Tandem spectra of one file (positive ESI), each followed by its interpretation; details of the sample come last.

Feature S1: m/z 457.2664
vs, over 70%: 358.198 [C16H28N3O6+ (C5H9NO lost)] | s, 30 to 70%: 197.129 [C10H17N2O2+], 227.103 [C10H15N2O4+] | m, 10 to 30%: 116.071 [C5H10NO2+], 169.134 [C9H17N2O+], 199.108 [C9H15N2O3+], 212.092 [C10H14NO4+], 229.119 [C10H17N2O4+], 243.134 [C11H19N2O4+], 245.114 [C10H17N2O5+], 326.171 [C15H24N3O5+], 359.201, 457.267 [precursor] | w, up to 10%: 229.155 [C11H21N2O3+], 261.145 [C11H21N2O5+], 311.161, 340.187 [C16H26N3O5+], 344.182
Annotation: Likely formula C21H36N4O7 ([M+H]+, ion C21H37N4O7+). (p = 0.98). RT 2.6 min.

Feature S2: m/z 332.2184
vs, over 70%: 173.129 [C8H17N2O2+], 219.134 [C9H19N2O4+] | s, 30 to 70%: 201.124 [C9H17N2O3+] | m, 10 to 30%: 132.102 [C6H14NO2+], 216.088 | w, up to 10%: 128.107, 148.062, 155.118, 174.132, 183.113, 200.128, 202.127, 217.098, 220.138, 260.092, 268.119, 270.097, 314.208
Annotation: Likely formula C15H29N3O5 ([M+H]+, ion C15H30N3O5+). Class: Carboxylic acids and derivatives. (p = 0.91). RT 2.6 min.
Candidates for C15H29N3O5 [M+H]+, with the chance of each: Ser-Leu-Leu, CC(C)CC(NC(=O)C(CC(C)C)NC(=O)C(N)CO)C(=O)O: 23%; Ser-Leu-Ile, CCC(C)C(NC(=O)C(CC(C)C)NC(=O)C(N)CO)C(=O)O: 9%; Ser-Ile-Leu, CCC(C)C(NC(=O)C(N)CO)C(=O)NC(CC(C)C)C(=O)O: 7%; Ser-Ile-Ile, CCC(C)C(NC(=O)C(NC(=O)C(N)CO)C(C)CC)C(=O)O: 5%; none of these: 56%

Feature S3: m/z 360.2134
vs, over 70%: 201.124 [C9H17N2O3+] | m, 10 to 30%: 132.102 [C6H14NO2+], 183.113 [C9H15N2O2+], 217.134 [C13H17N2O+], 229.119 [C10H17N2O4+], 245.129 [C14H17N2O2+] | w, up to 10%: 116.071 [C5H10NO2+], 120.081, 184.097 [C9H14NO3+], 202.127, 211.072, 212.092 [C10H14NO4+], 213.124 [C10H17N2O3+], 215.139 [C10H19N2O3+], 247.129 [C10H19N2O5+], 263.139 [C14H19N2O3+ (C2H11NO3 lost)], 279.134 [C14H19N2O4+ (C2H11NO2 lost)], 343.132
Annotation: Likely formula C16H29N3O6 ([M+H]+, ion C16H30N3O6+). (p = 0.96). RT 2.6 min.

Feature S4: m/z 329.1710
vs, over 70%: 184.097 [C9H14NO3+], 212.092 [C10H14NO4+] | s, 30 to 70%: 311.160 [C15H23N2O5+ (H2O lost)] | w, up to 10%: 115.039 [C5H7O3+], 138.091 [C8H12NO+], 166.086 [C9H12NO2+], 185.100, 213.095, 215.139, 312.164
Annotation: Likely formula C15H24N2O6 ([M+H]+, ion C15H25N2O6+). Class: Carboxylic acids and derivatives. (p = 1.00). RT 2.6 min.
Candidates for C15H24N2O6 [M+H]+, with the chance of each: CC(C)C(NC(=O)C1CCCN1C(=O)CCCC(=O)O)C(=O)O (in silico): 21%; none of these: 79%

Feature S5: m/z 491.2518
vs, over 70%: 227.103 [C10H15N2O4+] | s, 30 to 70%: 199.108 [C9H15N2O3+], 263.139 [C14H19N2O3+] | m, 10 to 30%: 116.071 [C5H10NO2+], 120.081, 166.087 [C9H12NO2+], 201.123 [C9H17N2O3+], 217.134 [C13H17N2O+], 245.129 [C14H17N2O2+], 265.155 [C14H21N2O3+], 316.142 [C17H20N2O4+•], 325.155 [C19H21N2O3+], 326.172 [C15H24N3O5+], 394.161 [C18H24N3O7+ (C6H11N lost)] | w, up to 10%: 129.102, 229.119 [C10H17N2O4+], 247.129 [C10H19N2O5+], 491.251 [precursor]
Annotation: Likely formula C24H34N4O7 ([M+H]+, ion C24H35N4O7+). (p = 0.91). RT 2.6 min.
Candidates for C24H34N4O7 [M+H]+, with the chance of each: CC(C)C(NC(=O)C(CCC(=O)O)NC(=O)C1CCCN1)C(=O)NC(Cc1ccccc1)C(=O)O (in silico): 13%; none of these: 87%

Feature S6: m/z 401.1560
vs, over 70%: 226.108 [C11H16NO4+] | s, 30 to 70%: 148.061 [C5H10NO4+] | m, 10 to 30%: 102.055 [C4H8NO2+], 116.071 [C5H10NO2+], 130.050 [C5H8NO3+], 164.107 [C10H14NO+], 180.102 [C10H14NO2+], 182.118 [C10H16NO2+], 208.097 [C11H14NO3+], 258.161 | w, up to 10%: 127.087 [C6H11N2O+], 129.102, 173.092 [C7H13N2O3+], 198.113 [C10H16NO3+], 212.092 [C10H14NO4+], 227.111, 286.155, 355.150 [C16H23N2O7+ (CH2O2 lost)]
Annotation: Likely formula C17H24N2O9 ([M+H]+, ion C17H25N2O9+). (p = 0.85). RT 2.7 min.

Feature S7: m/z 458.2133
vs, over 70%: 212.092 [C10H14NO4+] | s, 30 to 70%: 184.097 [C9H14NO3+] | m, 10 to 30%: 116.071 [C5H10NO2+], 231.098 [C9H15N2O5+], 299.124 [C13H19N2O6+], 323.124 [C15H19N2O6+], 325.176 [C16H25N2O5+], 341.135 [C15H21N2O7+] | w, up to 10%: 129.102, 213.087 [C9H13N2O4+], 213.096, 215.139 [C10H19N2O3+], 229.119 [C10H17N2O4+], 229.155 [C11H21N2O3+], 245.114 [C10H17N2O5+], 360.109, 413.288, 440.204 [C20H30N3O8+ (H2O lost)]
Annotation: Likely formula C20H31N3O9 ([M+H]+, ion C20H32N3O9+). Class: Carboxylic acids and derivatives. (p = 0.93). RT 2.7 min.

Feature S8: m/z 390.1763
vs, over 70%: 288.108 [C12H18NO7+] | s, 30 to 70%: 186.076 [C8H12NO4+], 208.133 [C12H18NO2+], 252.123 [C13H18NO4+], 270.098 [C12H16NO6+], 326.160 [C16H24NO6+ (CH2O2 + H2O lost)], 372.166 [C17H26NO8+ (H2O lost)] | m, 10 to 30%: 132.102 [C6H14NO2+], 139.039 [C7H7O3+], 140.071 [C7H10NO2+], 150.055 [C8H8NO2+], 168.066 [C8H10NO3+], 206.118 [C12H16NO2+], 234.113, 242.103 [C11H16NO5+], 270.134 [C13H20NO5+], 280.118 [C14H18NO5+], 328.176 [C16H26NO6+ (CH2O3 lost)]
Annotation: The ion is C17H28NO9+. Class: Carboxylic acids and derivatives. (p = 0.99). RT 2.7 min.

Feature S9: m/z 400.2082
vs, over 70%: 212.092 [C10H14NO4+] | s, 30 to 70%: 311.161 [C15H23N2O5+ (C3H7NO2 lost)] | m, 10 to 30%: 184.097 [C9H14NO3+], 215.139 [C10H19N2O3+] | w, up to 10%: 116.071 [C5H10NO2+], 129.102, 140.071 [C7H10NO2+], 155.082, 186.076 [C8H12NO4+], 213.095, 226.108, 229.155 [C11H21N2O3+], 238.108, 254.103 [C12H16NO5+], 256.119, 282.098, 312.164, 382.198 [C18H28N3O6+ (H2O lost)]
Annotation: Likely formula C18H29N3O7 ([M+H]+, ion C18H30N3O7+). (p = 0.91). RT 2.7 min.

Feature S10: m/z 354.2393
vs, over 70%: 167.154 [C10H19N2+], 195.149 [C11H19N2O+], 223.144 [C12H19N2O2+] | m, 10 to 30%: 257.186 [C13H25N2O3+ (C5H7NO lost)], 354.239 [precursor] | w, up to 10%: 168.158, 196.153, 224.148, 258.190
Annotation: Likely formula C18H31N3O4 ([M+H]+, ion C18H32N3O4+). Class: Carboxylic acids and derivatives. (p = 0.92). RT 2.7 min.

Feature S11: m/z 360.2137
vs, over 70%: 201.124 [C9H17N2O3+] | s, 30 to 70%: 217.134 [C13H17N2O+] | m, 10 to 30%: 116.071 [C5H10NO2+], 132.102 [C6H14NO2+], 229.119 [C10H17N2O4+], 245.129 [C14H17N2O2+] | w, up to 10%: 120.081, 183.113 [C9H15N2O2+], 184.097 [C9H14NO3+], 202.127, 212.092 [C10H14NO4+], 213.124, 218.137, 230.066 [C9H12NO6+], 246.133, 263.139 [C14H19N2O3+ (C2H11NO3 lost)], 343.093, 343.132
Annotation: Likely formula C16H29N3O6 ([M+H]+, ion C16H30N3O6+). (p = 0.98). RT 2.7 min.

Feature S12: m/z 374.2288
vs, over 70%: 148.061 [C5H10NO4+], 199.181 [C11H23N2O+], 200.128 [C10H18NO3+], 215.139 [C10H19N2O3+], 243.134 [C11H19N2O4+] | s, 30 to 70%: 150.059, 197.129 [C10H17N2O2+] | m, 10 to 30%: 102.055 [C4H8NO2+], 104.053, 130.050 [C5H8NO3+], 132.102 [C6H14NO2+], 133.032, 201.139 [C13H17N2+], 202.142, 227.176 [C12H23N2O2+], 228.123 [C11H18NO4+], 242.066, 261.145 [C11H21N2O5+]
Annotation: Likely formula C17H31N3O6 ([M+H]+, ion C17H32N3O6+). (p = 0.95). RT 2.8 min.

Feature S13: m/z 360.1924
vs, over 70%: 217.134 [C13H17N2O+] | s, 30 to 70%: 245.129 [C14H17N2O2+] | m, 10 to 30%: 116.071 [C5H10NO2+], 132.102 [C6H14NO2+], 170.060 [C11H8NO+], 201.124 [C9H17N2O3+], 211.108 [C10H15N2O3+], 212.092 [C10H14NO4+], 231.171, 263.139 [C14H19N2O3+ (C5H7NO lost)] | w, up to 10%: 120.066, 120.081, 166.087, 183.113 [C9H15N2O2+], 213.095, 218.137, 229.119 [C10H17N2O4+], 360.192 [precursor]
Annotation: Likely formula C19H25N3O4 ([M+H]+, ion C19H26N3O4+). Class: Polypeptides. (p = 0.92). RT 2.8 min.
Candidates for C19H25N3O4 [M+H]+, with the chance of each: Pro-Phe-Pro, O=C(NC(Cc1ccccc1)C(=O)N1CCCC1C(=O)O)C1CCCN1: 46%; Phe-Pro-Pro, NC(Cc1ccccc1)C(=O)N1CCCC1C(=O)N1CCCC1C(=O)O: 19%; none of these: 35%

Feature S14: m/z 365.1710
vs, over 70%: 130.086 [C6H12NO2+] | s, 30 to 70%: 236.092 [C12H14NO4+], 347.161 [C18H23N2O5+ (H2O lost)] | m, 10 to 30%: 173.129 [C8H17N2O2+], 190.086 [C11H12NO2+], 192.102 [C11H14NO2+], 302.160, 319.166 [C17H23N2O4+ (CH2O2 lost)], 365.171 [precursor] | w, up to 10%: 114.091 [C6H12NO+], 120.081, 131.090, 201.124 [C9H17N2O3+], 237.095, 251.101, 261.160 [C15H21N2O2+], 301.155 [C17H21N2O3+ (CH2O2 + H2O lost)], 348.164
Annotation: The ion is C18H25N2O6+. (p = 0.99). RT 2.8 min.

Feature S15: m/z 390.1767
vs, over 70%: 208.133 [C12H18NO2+], 252.123 [C13H18NO4+] | s, 30 to 70%: 259.082 [C11H15O7+], 328.176 [C16H26NO6+ (CH2O3 lost)], 372.166 [C17H26NO8+ (H2O lost)] | m, 10 to 30%: 139.039 [C7H7O3+], 140.071 [C7H10NO2+], 167.034 [C8H7O4+], 169.086 [C9H13O3+], 184.061 [C8H10NO4+], 234.113, 254.139 [C13H20NO4+], 270.134 [C13H20NO5+], 298.129 [C14H20NO6+ (C3H8O3 lost)], 326.160 [C16H24NO6+ (CH2O2 + H2O lost)] | w, up to 10%: 236.128 [C13H18NO3+], 308.149 [C16H22NO5+ (CH6O4 lost)], 354.155 [C17H24NO7+ (2 H2O lost)]
Annotation: Likely formula C17H27NO9 ([M+H]+, ion C17H28NO9+). Class: Carboxylic acids and derivatives. (p = 0.98). RT 2.8 min.

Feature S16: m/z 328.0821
vs, over 70%: 300.087 [C16H14NO5+ (CO lost)] | s, 30 to 70%: 254.082 [C15H12NO3+ (C2H2O3 lost)], 310.071 [C17H12NO5+ (H2O lost)], 328.082 [precursor] | m, 10 to 30%: 116.071, 194.097 [C14H12N+], 210.092 [C14H12NO+], 214.087 [C13H12NO2+], 266.082 [C16H12NO3+ (CH2O3 lost)], 282.077 [C16H12NO4+ (CH2O2 lost)] | w, up to 10%: 185.165, 186.092, 212.092, 221.129, 282.134, 283.129, 301.091, 311.075
Annotation: Likely formula C17H13NO6 ([M+H]+, ion C17H14NO6+). (p = 0.85). RT 2.9 min.

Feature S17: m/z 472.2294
vs, over 70%: 212.092 [C10H14NO4+] | m, 10 to 30%: 184.097 [C9H14NO3+], 229.155 [C11H21N2O3+], 325.176 [C16H25N2O5+] | w, up to 10%: 116.071 [C5H10NO2+], 129.102, 171.077, 200.128, 213.096, 228.124, 244.082 [C10H14NO6+], 281.114 [C13H17N2O5+], 302.172 [C13H24N3O5+], 311.161, 314.219, 326.180, 427.303, 428.307
Annotation: Likely formula C21H33N3O9 ([M+H]+, ion C21H34N3O9+). (p = 0.96). RT 2.9 min.

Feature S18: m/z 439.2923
vs, over 70%: 326.208 [C16H28N3O4+] | s, 30 to 70%: 183.149 [C10H19N2O+], 211.144 [C11H19N2O2+], 229.155 [C11H21N2O3+] | m, 10 to 30%: 327.211 | w, up to 10%: 126.055 [C6H8NO2+], 184.153, 195.113, 212.148, 213.124, 230.159, 439.292 [precursor]
Annotation: Likely formula C22H38N4O5 ([M+H]+, ion C22H39N4O5+). Class: Polypeptides. (p = 1.00). RT 2.9 min.
Candidates for C22H38N4O5 [M+H]+, with the chance of each: CC(C)CC(N)C(=O)N1CCCC1C(=O)N1CCCC1C(=O)NC(CC(C)C)C(=O)O: 9%; CCC(C)C(N)C(=O)N1CCCC1C(=O)N1CCCC1C(=O)NC(CC(C)C)C(=O)O (in silico): 7%; CCC(C)C(NC(=O)C1CCCN1C(=O)C1CCCN1C(=O)C(N)CC(C)C)C(=O)O (in silico): 4%; CCC(C)C(N)C(=O)N1CCCC1C(=O)N1CCCC1C(=O)NC(C(=O)O)C(C)CC (in silico): 4%; none of these: 76%

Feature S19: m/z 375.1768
vs, over 70%: 102.055 [C4H8NO2+] | s, 30 to 70%: 216.087 [C9H14NO5+], 244.082 [C10H14NO6+] | m, 10 to 30%: 132.102 [C6H14NO2+], 152.071 [C8H10NO2+], 180.066 [C9H10NO3+], 182.118 [C10H16NO2+], 198.076 [C9H12NO4+], 212.103, 226.071 [C10H12NO5+], 228.123 [C11H18NO4+], 263.139 [C14H19N2O3+] | w, up to 10%: 114.055 [C5H8NO2+], 130.050 [C5H8NO3+], 197.129 [C10H17N2O2+], 243.134 [C11H19N2O4+], 262.119, 293.150 [C15H21N2O4+ (CH6O4 lost)]
Annotation: Likely formula C16H26N2O8 ([M+H]+, ion C16H27N2O8+). Class: Carboxylic acids and derivatives. (p = 0.99). RT 2.9 min.

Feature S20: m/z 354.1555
vs, over 70%: 120.081 | s, 30 to 70%: 216.102 [C13H14NO2+], 336.145 [C17H22NO6+ (H2O lost)] | m, 10 to 30%: 189.076 [C8H13O5+], 222.113 [C12H16NO3+], 234.113 [C13H16NO3+], 244.097 [C14H14NO3+] | w, up to 10%: 103.039 [C4H7O3+], 115.039 [C5H7O3+], 116.071, 121.084, 166.087, 200.092 [C9H14NO4+], 218.103 [C9H16NO5+], 262.108, 290.139, 318.134 [C17H20NO5+ (2 H2O lost)], 337.148
Annotation: Likely formula C17H23NO7 ([M+H]+, ion C17H24NO7+). Class: Carboxylic acids and derivatives. (p = 0.99). RT 2.9 min.

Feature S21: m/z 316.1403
vs, over 70%: 252.123 [C13H18NO4+ (CH2O2 + H2O lost)] | s, 30 to 70%: 132.102 [C6H14NO2+], 270.134 [C13H20NO5+ (CH2O2 lost)] | m, 10 to 30%: 139.039 [C7H7O3+], 167.034 [C8H7O4+], 183.077, 184.061 [C8H10NO4+], 234.113 [C13H16NO3+ (CH6O4 lost)], 298.129 [C14H20NO6+ (H2O lost)] | w, up to 10%: 140.071 [C7H10NO2+], 156.066 [C7H10NO3+], 166.050 [C8H8NO3+], 185.045 [C8H9O5+], 202.071 [C8H12NO5+], 253.127, 271.138, 280.119, 316.141 [precursor]
Annotation: Likely formula C14H21NO7 ([M+H]+, ion C14H22NO7+). Class: Carboxylic acids and derivatives. (p = 0.91). RT 2.9 min.

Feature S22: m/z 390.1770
vs, over 70%: 208.133 [C12H18NO2+], 252.123 [C13H18NO4+] | s, 30 to 70%: 120.081, 259.082 [C11H15O7+], 326.160 [C16H24NO6+ (CH2O2 + H2O lost)], 328.176 [C16H26NO6+ (CH2O3 lost)] | m, 10 to 30%: 116.071 [C5H10NO2+], 139.039 [C7H7O3+], 140.071 [C7H10NO2+], 166.086 [C9H12NO2+], 167.034 [C8H7O4+], 169.086 [C9H13O3+], 184.061 [C8H10NO4+], 234.113, 254.139 [C13H20NO4+], 298.129 [C14H20NO6+ (C3H8O3 lost)], 354.155 [C17H24NO7+ (2 H2O lost)], 372.167 [C17H26NO8+ (H2O lost)]
Annotation: Likely formula C17H27NO9 ([M+H]+, ion C17H28NO9+). Class: Carboxylic acids and derivatives. (p = 0.96). RT 2.9 min.

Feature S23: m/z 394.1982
vs, over 70%: 201.124 [C9H17N2O3+] | m, 10 to 30%: 120.081, 166.086 [C9H12NO2+], 235.108 [C12H15N2O3+], 331.095 | w, up to 10%: 132.102, 141.102, 156.102, 183.113 [C9H15N2O2+], 200.140, 202.127, 216.102 [C13H14NO2+], 229.119 [C10H17N2O4+], 247.129, 261.161, 262.108 [C14H16NO4+], 263.103, 313.085
Annotation: Likely formula C19H27N3O6 ([M+H]+, ion C19H28N3O6+). Class: Polypeptides. (p = 0.97). RT 2.9 min.

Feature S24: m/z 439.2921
vs, over 70%: 326.208 [C16H28N3O4+] | s, 30 to 70%: 183.149 [C10H19N2O+], 211.144 [C11H19N2O2+], 229.155 [C11H21N2O3+] | m, 10 to 30%: 213.124 [C10H17N2O3+], 327.211 | w, up to 10%: 116.071 [C5H10NO2+], 120.081, 126.055 [C6H8NO2+], 184.153, 195.113, 212.148, 230.159, 293.113, 294.118, 326.122, 365.150, 439.292 [precursor]
Annotation: Likely formula C22H38N4O5 ([M+H]+, ion C22H39N4O5+). Class: Polypeptides. (p = 0.98). RT 3.0 min.
Candidates for C22H38N4O5 [M+H]+, with the chance of each: CC(C)CC(N)C(=O)N1CCCC1C(=O)N1CCCC1C(=O)NC(CC(C)C)C(=O)O: 9%; CCC(C)C(N)C(=O)N1CCCC1C(=O)N1CCCC1C(=O)NC(CC(C)C)C(=O)O (in silico): 7%; CCC(C)C(NC(=O)C1CCCN1C(=O)C1CCCN1C(=O)C(N)CC(C)C)C(=O)O (in silico): 4%; CCC(C)C(N)C(=O)N1CCCC1C(=O)N1CCCC1C(=O)NC(C(=O)O)C(C)CC (in silico): 4%; none of these: 76%

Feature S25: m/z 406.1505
vs, over 70%: 120.081 | m, 10 to 30%: 222.113 [C12H16NO3+], 242.066 [C10H12NO6+], 268.097 [C16H14NO3+], 286.108 [C16H16NO4+], 406.149 [precursor] | w, up to 10%: 103.039 [C4H7O3+], 121.084, 139.039 [C7H7O3+], 166.087 [C9H12NO2+], 173.129, 188.071 [C11H10NO2+], 214.071 [C9H12NO5+], 240.102 [C15H14NO2+], 242.118 [C15H16NO2+], 258.113, 323.197, 362.172
Annotation: The ion is C20H24NO8+. Class: Carboxylic acids and derivatives. (p = 0.91). RT 3.0 min.

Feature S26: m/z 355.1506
vs, over 70%: 210.076 [C10H12NO4+] | m, 10 to 30%: 166.087 [C9H12NO2+], 216.102 [C13H14NO2+], 309.145 [C15H21N2O5+ (CH2O2 lost)], 311.161 [C15H23N2O5+ (CO2 lost)] | w, up to 10%: 116.071, 120.081, 189.076, 194.082, 211.080, 211.144, 217.106, 244.097 [C14H14NO3+], 245.100, 262.108 [C14H16NO4+ (C2H7NO3 lost)], 265.155, 336.145, 355.150 [precursor]
Annotation: Likely formula C16H22N2O7 ([M+H]+, ion C16H23N2O7+). Class: Carboxylic acids and derivatives. (p = 0.91). RT 3.0 min.

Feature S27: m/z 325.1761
vs, over 70%: 325.176 [precursor] | s, 30 to 70%: 166.086 [C9H12NO2+], 212.092 [C10H14NO4+] | m, 10 to 30%: 120.081, 138.091 [C8H12NO+], 184.097 [C9H14NO3+], 216.102 [C13H14NO2+], 262.108 [C14H16NO4+ (C2H9NO lost)] | w, up to 10%: 115.039 [C5H7O3+], 130.065 [C9H8N+], 194.081 [C10H12NO3+], 229.155 [C11H21N2O3+ (C5H4O2 lost)], 234.113 [C13H16NO3+ (C3H9NO2 lost)], 244.097 [C14H14NO3+ (C2H11NO2 lost)], 255.171 [C13H23N2O3+ (C3H2O2 lost)], 279.171 [C15H23N2O3+ (CH2O2 lost)], 280.118 [C14H18NO5+ (C2H7N lost)], 284.140
Annotation: Best ion formula, uncertain: C16H25N2O5+. (p = 0.76). RT 3.0 min.

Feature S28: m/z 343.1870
vs, over 70%: 184.097 [C9H14NO3+], 212.092 [C10H14NO4+] | s, 30 to 70%: 325.176 [C16H25N2O5+ (H2O lost)] | w, up to 10%: 115.039, 116.071 [C5H10NO2+], 138.091, 166.086, 182.118, 183.149, 185.100, 213.095, 228.123, 229.155 [C11H21N2O3+], 302.100, 326.180
Annotation: Likely formula C16H26N2O6 ([M+H]+, ion C16H27N2O6+). (p = 0.99). RT 3.0 min.
Candidates for C16H26N2O6 [M+H]+, with the chance of each: CCC(C)C(NC(=O)C1CCCN1C(=O)CCCC(=O)O)C(=O)O (in silico): 7%; CC(C)CC(NC(=O)C1CCCN1C(=O)CCCC(=O)O)C(=O)O (in silico): 5%; none of these: 88%

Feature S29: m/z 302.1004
vs, over 70%: 302.100 [precursor] | s, 30 to 70%: 188.068 [C9H11NNaO2+] | m, 10 to 30%: 155.032 [C5H8NaO4+] | w, up to 10%: 116.071, 120.081, 137.021, 142.063 [C8H9NNa+], 156.102, 182.118 [C10H16NO2+], 189.076 [C8H13O5+], 202.108, 227.118, 228.122, 239.139, 255.113, 256.118, 256.191, 274.072
Annotation: Likely formula C14H17NO5 ([M+Na]+, ion C14H17NNaO5+). Class: Carboxylic acids and derivatives. (p = 0.97). RT 3.0 min.

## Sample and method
Organism or sample type: Streptomyces sp. BK674
MS platform: Q Exactive
This injection: method: C18 reverse phase, positive mode, Q Exactive; medium: R2A; strain: Streptomyces sp. BK674; extract: methanol-water (1:1); material: culture supernatant
Study: Populus trees 153 microbial isolates
Keywords: Populus tree, Plant-microbiome
